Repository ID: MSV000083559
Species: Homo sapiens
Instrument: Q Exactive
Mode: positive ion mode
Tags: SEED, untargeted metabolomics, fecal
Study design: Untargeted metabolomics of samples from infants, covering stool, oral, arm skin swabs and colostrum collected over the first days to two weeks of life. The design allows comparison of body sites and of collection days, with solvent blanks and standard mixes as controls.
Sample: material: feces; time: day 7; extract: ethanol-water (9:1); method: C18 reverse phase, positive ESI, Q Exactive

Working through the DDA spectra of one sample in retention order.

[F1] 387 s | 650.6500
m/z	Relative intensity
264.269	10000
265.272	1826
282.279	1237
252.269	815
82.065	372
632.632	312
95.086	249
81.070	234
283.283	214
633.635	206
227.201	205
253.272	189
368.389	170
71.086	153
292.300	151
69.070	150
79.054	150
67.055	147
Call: No annotation.

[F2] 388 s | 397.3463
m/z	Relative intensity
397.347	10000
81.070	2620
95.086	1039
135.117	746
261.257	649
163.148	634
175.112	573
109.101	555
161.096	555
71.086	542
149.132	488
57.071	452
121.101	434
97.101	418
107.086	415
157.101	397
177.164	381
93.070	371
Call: Likely formula C28H44O ([M+H]+, ion C28H45O+). Likely class: Steroids and steroid derivatives.
Annotated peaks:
- m/z 57.071 C4H9+
- m/z 71.086 C5H11+
- m/z 81.070 C6H9+
- m/z 93.070 C7H9+
- m/z 95.086 C7H11+
- m/z 97.101 C7H13+
- m/z 107.086 C8H11+
- m/z 109.101 C8H13+
- m/z 121.101 C9H13+
- m/z 135.117 C10H15+
- m/z 149.132 C11H17+
- m/z 157.101 C12H13+
- m/z 161.096 C11H13O+
- m/z 163.148 C12H19+
- m/z 175.112 C12H15O+
- m/z 177.164 C13H21+
- m/z 261.257 C19H33+
- m/z 397.347 C28H45O+ precursor
Structure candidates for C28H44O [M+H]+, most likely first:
- campesta-3,5-dien-7-one, CC(C)C(C)CCC(C)C1CCC2C3C(=O)C=C4C=CCCC4(C)C3CCC12C: 0.10
- none of these: 0.90

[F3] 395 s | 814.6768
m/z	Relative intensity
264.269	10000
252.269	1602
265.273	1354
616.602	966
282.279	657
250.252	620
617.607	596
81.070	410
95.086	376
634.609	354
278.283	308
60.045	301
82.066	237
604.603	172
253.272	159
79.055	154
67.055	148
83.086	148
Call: Lipid HexCer 41:1;O3 (C47H91NO9, [M+H]+); chains and positions are not fixed.
Annotated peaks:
- m/z 81.070 C6H9+
- m/z 252.269 C17H34N+
- m/z 264.269 C18H34N+
- m/z 282.279 C18H36NO+
- m/z 616.602 C41H78NO2+

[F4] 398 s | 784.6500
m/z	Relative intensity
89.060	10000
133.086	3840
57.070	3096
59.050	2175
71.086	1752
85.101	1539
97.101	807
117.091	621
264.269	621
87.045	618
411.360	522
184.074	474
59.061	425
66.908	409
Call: Likely formula C42H86O11 ([M+NH4]+, ion C42H90NO11+).
Annotated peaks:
- m/z 57.070 C4H9+
- m/z 59.050 C3H7O+
- m/z 71.086 C5H11+
- m/z 85.101 C6H13+
- m/z 87.045 C4H7O2+
- m/z 97.101 C7H13+
- m/z 117.091 C6H13O2+
- m/z 264.269 C18H34N+
Structure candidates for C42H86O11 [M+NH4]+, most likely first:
- CCCCCCCCCCCCCCCCCCCCCCOCCOCCOCCOCCOCCOCCOCCOCCOCCOCCO: 0.43
- CCCCCCCCCCCCCCCCCCCCOCC(C)OCC(C)OCCOCCOCCOCCOCCOCCOCCOCCO (in silico): 0.03
- none of these: 0.54

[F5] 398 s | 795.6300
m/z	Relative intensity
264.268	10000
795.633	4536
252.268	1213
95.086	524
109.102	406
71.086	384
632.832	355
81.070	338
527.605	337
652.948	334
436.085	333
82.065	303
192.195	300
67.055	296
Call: Unassigned.

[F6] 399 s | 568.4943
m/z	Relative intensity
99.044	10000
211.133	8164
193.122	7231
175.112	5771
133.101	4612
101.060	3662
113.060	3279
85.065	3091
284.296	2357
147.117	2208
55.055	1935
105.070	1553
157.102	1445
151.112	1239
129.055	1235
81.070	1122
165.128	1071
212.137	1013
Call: The ion is best explained as C34H66NO5+.
Annotated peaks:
- m/z 55.055 C4H7+
- m/z 81.070 C6H9+
- m/z 85.065 C5H9O+
- m/z 99.044 C5H7O2+
- m/z 101.060 C5H9O2+
- m/z 105.070 C8H9+
- m/z 113.060 C6H9O2+
- m/z 129.055 C6H9O3+
- m/z 133.101 C10H13+
- m/z 147.117 C11H15+
- m/z 151.112 C10H15O+
- m/z 157.102 C12H13+
- m/z 165.128 C11H17O+
- m/z 175.112 C12H15O+
- m/z 193.122 C12H17O2+
- m/z 211.133 C12H19O3+
- m/z 284.296 C18H38NO+

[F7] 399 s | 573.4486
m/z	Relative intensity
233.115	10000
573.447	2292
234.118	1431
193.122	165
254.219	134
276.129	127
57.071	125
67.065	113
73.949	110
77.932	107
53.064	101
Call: No confident match or formula.

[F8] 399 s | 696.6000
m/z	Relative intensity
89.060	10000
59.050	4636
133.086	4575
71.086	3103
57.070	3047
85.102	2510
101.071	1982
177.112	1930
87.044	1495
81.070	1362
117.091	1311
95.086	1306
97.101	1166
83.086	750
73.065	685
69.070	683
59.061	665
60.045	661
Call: Likely formula C38H78O9 ([M+NH4]+, ion C38H82NO9+). Likely class: Organooxygen compounds.
Annotated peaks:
- m/z 57.070 C4H9+
- m/z 59.050 C3H7O+
- m/z 69.070 C5H9+
- m/z 71.086 C5H11+
- m/z 73.065 C4H9O+
- m/z 81.070 C6H9+
- m/z 83.086 C6H11+
- m/z 85.102 C6H13+
- m/z 87.044 C4H7O2+
- m/z 95.086 C7H11+
- m/z 97.101 C7H13+
- m/z 117.091 C6H13O2+
Structure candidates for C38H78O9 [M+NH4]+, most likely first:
- CCCCCCCCCCCCCCCCCCCCCCOCCOCCOCCOCCOCCOCCOCCOCCO (in silico): 0.18
- none of these: 0.82

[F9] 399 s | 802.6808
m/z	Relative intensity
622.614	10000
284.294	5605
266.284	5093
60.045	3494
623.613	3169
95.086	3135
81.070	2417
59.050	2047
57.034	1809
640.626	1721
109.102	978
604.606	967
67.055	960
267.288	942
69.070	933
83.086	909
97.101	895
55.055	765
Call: Lipid HexCer 40:0;O3 (C46H91NO9, [M+H]+); chains and positions are not fixed.
Annotated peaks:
- m/z 55.055 C4H7+
- m/z 57.034 C3H5O+
- m/z 59.050 C3H7O+
- m/z 60.045 C2H6NO+
- m/z 67.055 C5H7+
- m/z 69.070 C5H9+
- m/z 81.070 C6H9+
- m/z 83.086 C6H11+
- m/z 95.086 C7H11+
- m/z 97.101 C7H13+
- m/z 109.102 C8H13+
- m/z 266.284 C18H36N+
- m/z 284.294 C18H38NO+
- m/z 604.606 C40H78NO2+
- m/z 622.614 C40H80NO3+
- m/z 623.613 C44H79O+
- m/z 640.626 C40H82NO4+

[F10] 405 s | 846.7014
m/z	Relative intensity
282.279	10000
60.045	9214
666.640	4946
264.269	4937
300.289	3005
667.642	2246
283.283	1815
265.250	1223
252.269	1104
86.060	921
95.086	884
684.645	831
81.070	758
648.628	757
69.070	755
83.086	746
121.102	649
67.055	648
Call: Likely formula C48H95NO10 ([M+H]+, ion C48H96NO10+).
Annotated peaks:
- m/z 60.045 C2H6NO+
- m/z 67.055 C5H7+
- m/z 69.070 C5H9+
- m/z 81.070 C6H9+
- m/z 83.086 C6H11+
- m/z 86.060 C4H8NO+
- m/z 95.086 C7H11+
- m/z 121.102 C9H13+
- m/z 252.269 C17H34N+
- m/z 264.269 C18H34N+
- m/z 282.279 C18H36NO+
- m/z 300.289 C18H38NO2+
- m/z 648.628 C42H82NO3+
- m/z 666.640 C42H84NO4+

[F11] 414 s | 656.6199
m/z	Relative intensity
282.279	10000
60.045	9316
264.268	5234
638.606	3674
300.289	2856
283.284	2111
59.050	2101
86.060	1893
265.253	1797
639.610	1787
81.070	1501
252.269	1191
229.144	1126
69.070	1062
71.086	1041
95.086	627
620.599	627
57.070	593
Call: The ion is C40H82NO5+. Likely class: Sphingolipids.
Annotated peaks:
- m/z 57.070 C4H9+
- m/z 59.050 C3H7O+
- m/z 60.045 C2H6NO+
- m/z 69.070 C5H9+
- m/z 71.086 C5H11+
- m/z 81.070 C6H9+
- m/z 86.060 C4H8NO+
- m/z 95.086 C7H11+
- m/z 229.144 C12H21O4+
- m/z 252.269 C17H34N+
- m/z 264.268 C18H34N+
- m/z 265.253 C18H33O+
- m/z 282.279 C18H36NO+
- m/z 300.289 C18H38NO2+
- m/z 620.599 C40H78NO3+ (2 H2O lost)
- m/z 638.606 C40H80NO4+ (H2O lost)

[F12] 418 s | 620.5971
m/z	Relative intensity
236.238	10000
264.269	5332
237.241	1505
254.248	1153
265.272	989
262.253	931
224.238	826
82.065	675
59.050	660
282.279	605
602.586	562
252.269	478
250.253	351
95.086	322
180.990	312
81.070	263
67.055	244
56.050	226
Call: ceramide; Cer 40:2;O2; C40H77NO3; [M+H]+.
Annotated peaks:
- m/z 59.050 C3H7O+
- m/z 82.065 C5H8N+
- m/z 224.238 C15H30N+
- m/z 236.238 C16H30N+
- m/z 252.269 C17H34N+
- m/z 254.248 C16H32NO+
- m/z 262.253 C18H32N+
- m/z 264.269 C18H34N+
- m/z 282.279 C18H36NO+
- m/z 602.586 C40H76NO2+ (H2O lost)

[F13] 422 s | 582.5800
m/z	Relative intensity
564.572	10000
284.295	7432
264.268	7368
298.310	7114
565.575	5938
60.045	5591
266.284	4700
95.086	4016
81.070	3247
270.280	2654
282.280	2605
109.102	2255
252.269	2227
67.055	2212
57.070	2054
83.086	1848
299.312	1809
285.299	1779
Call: Likely formula C37H75NO3 ([M+H]+, ion C37H76NO3+). Likely class: Sphingolipids.
Annotated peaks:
- m/z 57.070 C4H9+
- m/z 60.045 C2H6NO+
- m/z 67.055 C5H7+
- m/z 81.070 C6H9+
- m/z 83.086 C6H11+
- m/z 95.086 C7H11+
- m/z 109.102 C8H13+
- m/z 252.269 C17H34N+
- m/z 264.268 C18H34N+
- m/z 266.284 C18H36N+
- m/z 270.280 C17H36NO+
- m/z 282.280 C18H36NO+
- m/z 284.295 C18H38NO+
- m/z 298.310 C19H40NO+
- m/z 564.572 C37H74NO2+ (H2O lost)

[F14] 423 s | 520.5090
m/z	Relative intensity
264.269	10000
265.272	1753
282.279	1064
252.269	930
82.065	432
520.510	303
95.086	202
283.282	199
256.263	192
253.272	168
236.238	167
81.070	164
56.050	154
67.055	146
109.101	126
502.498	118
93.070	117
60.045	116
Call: [M+H-H2O]+ of Cer 18:1;O2/16:0, C34H67NO3 (rule-based lipid annotation).
Annotated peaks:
- m/z 82.065 C5H8N+
- m/z 252.269 C17H34N+
- m/z 264.269 C18H34N+
- m/z 282.279 C18H36NO+
- m/z 520.510 C34H66NO2+ precursor

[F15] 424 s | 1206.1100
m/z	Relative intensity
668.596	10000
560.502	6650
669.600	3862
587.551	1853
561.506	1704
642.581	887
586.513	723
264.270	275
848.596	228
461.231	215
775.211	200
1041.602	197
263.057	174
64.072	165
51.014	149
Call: No confident match or formula.

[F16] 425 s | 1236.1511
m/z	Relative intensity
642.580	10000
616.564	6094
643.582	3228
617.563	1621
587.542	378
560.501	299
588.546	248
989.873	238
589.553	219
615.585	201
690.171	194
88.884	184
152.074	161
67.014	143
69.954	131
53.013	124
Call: No confident match or formula.

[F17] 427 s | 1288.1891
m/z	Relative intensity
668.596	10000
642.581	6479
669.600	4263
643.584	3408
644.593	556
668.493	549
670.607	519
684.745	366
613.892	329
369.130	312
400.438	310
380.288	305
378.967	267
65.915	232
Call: No confident match or formula.

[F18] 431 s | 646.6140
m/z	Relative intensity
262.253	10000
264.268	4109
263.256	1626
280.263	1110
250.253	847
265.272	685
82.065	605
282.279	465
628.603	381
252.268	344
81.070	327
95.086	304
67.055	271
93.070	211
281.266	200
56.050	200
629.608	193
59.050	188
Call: ceramide; Cer 42:3;O2; C42H79NO3; [M+H]+. Sum composition; the individual chains are not resolved.
Annotated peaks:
- m/z 82.065 C5H8N+
- m/z 250.253 C17H32N+
- m/z 262.253 C18H32N+
- m/z 264.268 C18H34N+
- m/z 280.263 C18H34NO+
- m/z 282.279 C18H36NO+

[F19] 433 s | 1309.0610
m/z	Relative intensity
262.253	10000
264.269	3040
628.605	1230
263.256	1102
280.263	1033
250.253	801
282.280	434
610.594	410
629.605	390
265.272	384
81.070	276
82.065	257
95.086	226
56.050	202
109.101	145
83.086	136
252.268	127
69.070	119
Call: Unassigned.

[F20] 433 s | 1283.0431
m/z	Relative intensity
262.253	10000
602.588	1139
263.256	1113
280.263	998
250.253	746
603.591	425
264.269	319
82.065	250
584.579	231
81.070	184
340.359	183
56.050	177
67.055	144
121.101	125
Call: Unassigned.

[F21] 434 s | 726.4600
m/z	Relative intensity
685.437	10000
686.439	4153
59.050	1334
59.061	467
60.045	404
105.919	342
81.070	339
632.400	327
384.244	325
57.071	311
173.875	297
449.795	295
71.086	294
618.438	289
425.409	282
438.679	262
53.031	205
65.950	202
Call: No confident match or formula.

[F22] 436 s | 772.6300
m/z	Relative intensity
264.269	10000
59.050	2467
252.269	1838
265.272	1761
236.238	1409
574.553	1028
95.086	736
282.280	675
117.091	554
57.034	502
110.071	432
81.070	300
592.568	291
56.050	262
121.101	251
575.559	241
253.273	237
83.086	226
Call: Likely formula C44H85NO9 ([M+H]+, ion C44H86NO9+). Likely class: Fatty Acyls.
Annotated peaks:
- m/z 57.034 C3H5O+
- m/z 59.050 C3H7O+
- m/z 95.086 C7H11+
- m/z 117.091 C6H13O2+
- m/z 236.238 C16H30N+
- m/z 252.269 C17H34N+
- m/z 264.269 C18H34N+
- m/z 282.280 C18H36NO+

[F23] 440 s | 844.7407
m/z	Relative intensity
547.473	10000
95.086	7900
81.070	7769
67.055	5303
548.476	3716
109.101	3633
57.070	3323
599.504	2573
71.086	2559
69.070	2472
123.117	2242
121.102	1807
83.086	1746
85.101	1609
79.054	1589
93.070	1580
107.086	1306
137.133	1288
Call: [M+NH4]+ of TG 50:4, C53H94O6 (rule-based lipid annotation).
Annotated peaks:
- m/z 57.070 C4H9+
- m/z 67.055 C5H7+
- m/z 69.070 C5H9+
- m/z 71.086 C5H11+
- m/z 79.054 C6H7+
- m/z 81.070 C6H9+
- m/z 83.086 C6H11+
- m/z 85.101 C6H13+
- m/z 93.070 C7H9+
- m/z 95.086 C7H11+
- m/z 107.086 C8H11+
- m/z 109.101 C8H13+
- m/z 121.102 C9H13+
- m/z 123.117 C9H15+
- m/z 137.133 C10H17+
- m/z 547.473 C35H63O4+
- m/z 599.504 C39H67O4+

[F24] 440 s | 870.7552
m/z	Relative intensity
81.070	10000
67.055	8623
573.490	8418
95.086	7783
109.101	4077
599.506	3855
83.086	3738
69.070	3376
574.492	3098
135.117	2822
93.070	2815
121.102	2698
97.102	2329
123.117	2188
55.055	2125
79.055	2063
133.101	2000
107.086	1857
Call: Lipid: TG 52:5 (C55H96O6, [M+NH4]+).
Annotated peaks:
- m/z 55.055 C4H7+
- m/z 67.055 C5H7+
- m/z 69.070 C5H9+
- m/z 79.055 C6H7+
- m/z 81.070 C6H9+
- m/z 83.086 C6H11+
- m/z 93.070 C7H9+
- m/z 95.086 C7H11+
- m/z 97.102 C7H13+
- m/z 107.086 C8H11+
- m/z 109.101 C8H13+
- m/z 121.102 C9H13+
- m/z 123.117 C9H15+
- m/z 133.101 C10H13+
- m/z 135.117 C10H15+
- m/z 573.490 C37H65O4+
- m/z 599.506 C39H67O4+

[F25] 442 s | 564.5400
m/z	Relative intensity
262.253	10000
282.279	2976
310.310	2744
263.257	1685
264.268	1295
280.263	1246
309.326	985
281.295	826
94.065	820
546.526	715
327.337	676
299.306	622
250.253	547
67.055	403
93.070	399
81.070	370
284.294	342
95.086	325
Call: No annotation.

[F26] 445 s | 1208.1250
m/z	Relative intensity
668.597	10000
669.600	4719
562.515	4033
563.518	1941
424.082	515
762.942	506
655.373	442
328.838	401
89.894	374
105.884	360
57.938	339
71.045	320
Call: Unassigned.

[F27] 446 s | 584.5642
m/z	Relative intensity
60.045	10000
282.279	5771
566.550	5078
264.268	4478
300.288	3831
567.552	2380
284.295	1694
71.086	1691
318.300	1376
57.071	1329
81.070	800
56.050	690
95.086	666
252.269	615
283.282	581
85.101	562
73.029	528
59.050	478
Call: Likely formula C36H73NO4 ([M+H]+, ion C36H74NO4+).
Annotated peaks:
- m/z 56.050 C3H6N+
- m/z 57.071 C4H9+
- m/z 59.050 C3H7O+
- m/z 60.045 C2H6NO+
- m/z 71.086 C5H11+
- m/z 73.029 C3H5O2+
- m/z 81.070 C6H9+
- m/z 85.101 C6H13+
- m/z 95.086 C7H11+
- m/z 252.269 C17H34N+
- m/z 264.268 C18H34N+
- m/z 282.279 C18H36NO+
- m/z 284.295 C18H38NO+
- m/z 318.300 C18H40NO3+
- m/z 566.550 C36H72NO3+ (H2O lost)

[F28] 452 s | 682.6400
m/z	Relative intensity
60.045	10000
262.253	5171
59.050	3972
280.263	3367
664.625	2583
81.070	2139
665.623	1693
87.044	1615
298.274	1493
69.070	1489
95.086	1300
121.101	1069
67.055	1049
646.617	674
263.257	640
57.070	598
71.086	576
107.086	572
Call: Likely formula C42H83NO5 ([M+H]+, ion C42H84NO5+).
Annotated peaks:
- m/z 57.070 C4H9+
- m/z 59.050 C3H7O+
- m/z 60.045 C2H6NO+
- m/z 67.055 C5H7+
- m/z 69.070 C5H9+
- m/z 71.086 C5H11+
- m/z 81.070 C6H9+
- m/z 87.044 C4H7O2+
- m/z 95.086 C7H11+
- m/z 107.086 C8H11+
- m/z 121.101 C9H13+
- m/z 262.253 C18H32N+
- m/z 280.263 C18H34NO+
- m/z 298.274 C18H36NO2+
- m/z 646.617 C42H80NO3+ (2 H2O lost)
- m/z 664.625 C42H82NO4+ (H2O lost)

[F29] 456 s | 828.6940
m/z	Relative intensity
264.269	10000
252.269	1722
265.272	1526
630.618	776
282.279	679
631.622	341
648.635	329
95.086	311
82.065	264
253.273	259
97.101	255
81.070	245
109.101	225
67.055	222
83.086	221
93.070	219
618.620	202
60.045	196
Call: Lipid HexCer 42:1;O3 (C48H93NO9, [M+H]+); chains and positions are not fixed.
Annotated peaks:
- m/z 252.269 C17H34N+
- m/z 264.269 C18H34N+
- m/z 282.279 C18H36NO+
- m/z 630.618 C42H80NO2+

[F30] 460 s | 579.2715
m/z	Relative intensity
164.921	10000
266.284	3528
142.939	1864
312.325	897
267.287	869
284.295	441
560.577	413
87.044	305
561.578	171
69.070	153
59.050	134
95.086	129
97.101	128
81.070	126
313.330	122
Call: Not annotated.

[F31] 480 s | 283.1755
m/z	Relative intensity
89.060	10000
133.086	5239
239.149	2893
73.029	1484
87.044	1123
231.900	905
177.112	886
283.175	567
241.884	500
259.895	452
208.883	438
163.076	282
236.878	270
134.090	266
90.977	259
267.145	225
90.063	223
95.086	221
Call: The ion is C12H27O7+. Likely class: Organooxygen compounds. May be an in-source fragment.
Annotated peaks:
- m/z 73.029 C3H5O2+
- m/z 87.044 C4H7O2+
- m/z 89.060 C4H9O2+
- m/z 133.086 C6H13O3+
- m/z 177.112 C8H17O4+
- m/z 239.149 C10H23O6+ (C2H4O lost)
- m/z 283.175 C12H27O7+ precursor

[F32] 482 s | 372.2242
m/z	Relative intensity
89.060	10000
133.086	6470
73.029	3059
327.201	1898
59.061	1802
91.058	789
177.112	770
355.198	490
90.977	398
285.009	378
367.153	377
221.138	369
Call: Likely formula C15H30O9 ([M+NH4]+, ion C15H34NO9+). Likely class: Carboxylic acids and derivatives.
Annotated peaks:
- m/z 73.029 C3H5O2+
- m/z 89.060 C4H9O2+
- m/z 133.086 C6H13O3+
- m/z 177.112 C8H17O4+
- m/z 327.201 C14H31O8+ (CH3NO lost)
- m/z 355.198 C15H31O9+ (NH3 lost)
Structure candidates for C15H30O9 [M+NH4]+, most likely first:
- O=COCCOCCOCCOCCOCCOCCOCCO (in silico): 0.22
- O=C(O)CCOCCOCCOCCOCCOCCOCCO: 0.05
- none of these: 0.73
